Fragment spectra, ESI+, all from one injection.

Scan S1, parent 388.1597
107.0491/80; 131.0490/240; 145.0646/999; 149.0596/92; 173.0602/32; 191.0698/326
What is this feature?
Tentative composition C17H26NO9+. Confidence 0.74. Retention time: 3.8 min.
Assigned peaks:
  191.0698: C11H11O3+
  149.0596: C9H9O2+
  145.0646: C10H9O+
  131.0490: C9H7O+
  107.0491: C7H7O+

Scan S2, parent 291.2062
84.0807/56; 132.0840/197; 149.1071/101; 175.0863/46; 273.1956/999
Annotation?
Ion C17H27N2O2+, likely [M+H]+ of C17H26N2O2; structure open. Likely class: Pyridines and derivatives. Confidence 1.00. Retention time: 4.0 min.
Assigned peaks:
  273.1956: C17H25N2O+ loss of H2O
  175.0863: C10H11N2O+
  149.1071: C9H13N2+
  84.0807: C5H10N+

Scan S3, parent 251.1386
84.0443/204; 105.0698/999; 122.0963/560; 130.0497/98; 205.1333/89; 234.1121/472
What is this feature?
Ion C13H19N2O3+, likely [M+H]+ of C13H18N2O3; structure open. Confidence 0.99. Retention time: 4.0 min.
Assigned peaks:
  234.1121: C13H16NO3+ loss of NH3
  205.1333: C12H17N2O+ loss of CH2O2
  130.0497: C5H8NO3+
  122.0963: C8H12N+
  105.0698: C8H9+
  84.0443: C4H6NO+
Possible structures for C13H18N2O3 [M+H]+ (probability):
  2-amino-5-oxo-5-(2-phenylethylamino)pentanoic acid, NC(CCC(=O)NCCc1ccccc1)C(=O)O (in silico) (0.23)
  other (0.77)

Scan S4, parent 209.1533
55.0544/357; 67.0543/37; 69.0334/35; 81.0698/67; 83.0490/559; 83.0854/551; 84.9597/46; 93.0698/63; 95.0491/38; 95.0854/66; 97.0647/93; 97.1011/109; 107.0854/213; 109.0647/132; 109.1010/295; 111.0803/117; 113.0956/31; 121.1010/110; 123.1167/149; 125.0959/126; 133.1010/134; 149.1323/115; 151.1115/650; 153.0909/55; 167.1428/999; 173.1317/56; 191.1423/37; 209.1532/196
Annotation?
Composition C13H21O2+; not identified further. Confidence 1.00. Retention time: 4.1 min.
Assigned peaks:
  209.1532: C13H21O2+ precursor
  173.1317: C13H17+ loss of 2 H2O
  167.1428: C11H19O+ loss of C2H2O
  153.0909: C9H13O2+ loss of C4H8
  151.1115: C10H15O+ loss of C3H6O
  149.1323: C11H17+ loss of C2H4O2
  133.1010: C10H13+ loss of C3H8O2
  125.0959: C8H13O+ loss of C5H8O
  123.1167: C9H15+ loss of C4H6O2
  121.1010: C9H13+ loss of C4H8O2
  111.0803: C7H11O+ loss of C6H10O
  109.1010: C8H13+
  109.0647: C7H9O+
  107.0854: C8H11+
  97.1011: C7H13+
  97.0647: C6H9O+
  95.0854: C7H11+
  93.0698: C7H9+
  83.0854: C6H11+
  83.0490: C5H7O+
  81.0698: C6H9+
  55.0544: C4H7+

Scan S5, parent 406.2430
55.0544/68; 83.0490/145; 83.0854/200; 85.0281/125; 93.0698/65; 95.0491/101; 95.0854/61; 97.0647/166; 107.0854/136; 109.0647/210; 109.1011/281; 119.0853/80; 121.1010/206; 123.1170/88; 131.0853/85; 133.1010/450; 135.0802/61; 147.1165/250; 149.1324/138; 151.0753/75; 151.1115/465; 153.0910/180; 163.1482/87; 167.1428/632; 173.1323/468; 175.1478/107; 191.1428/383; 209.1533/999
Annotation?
Ion C19H36NO8+, likely [M+NH4]+ of C19H32O8; structure open. Likely class: Prenol lipids. Confidence 0.99. Retention time: 4.1 min.
Assigned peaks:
  209.1533: C13H21O2+
  191.1428: C13H19O+
  175.1478: C13H19+
  173.1323: C13H17+
  167.1428: C11H19O+
  163.1482: C12H19+
  153.0910: C9H13O2+
  151.1115: C10H15O+
  151.0753: C9H11O2+
  149.1324: C11H17+
  147.1165: C11H15+
  135.0802: C9H11O+
  133.1010: C10H13+
  131.0853: C10H11+
  123.1170: C9H15+
  121.1010: C9H13+
  119.0853: C9H11+
  109.1011: C8H13+
  109.0647: C7H9O+
  107.0854: C8H11+
  97.0647: C6H9O+
  95.0854: C7H11+
  95.0491: C6H7O+
  93.0698: C7H9+
  85.0281: C4H5O2+
  83.0854: C6H11+
  83.0490: C5H7O+
  55.0544: C4H7+

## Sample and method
Source: Nicotiana benthamiana
Instrument: Q Exactive
Study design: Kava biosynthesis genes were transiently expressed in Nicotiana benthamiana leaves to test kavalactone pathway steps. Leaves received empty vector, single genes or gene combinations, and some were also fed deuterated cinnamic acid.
Sample metadata: genotype: transient expression of PmSPS1 and KOMT1
Title: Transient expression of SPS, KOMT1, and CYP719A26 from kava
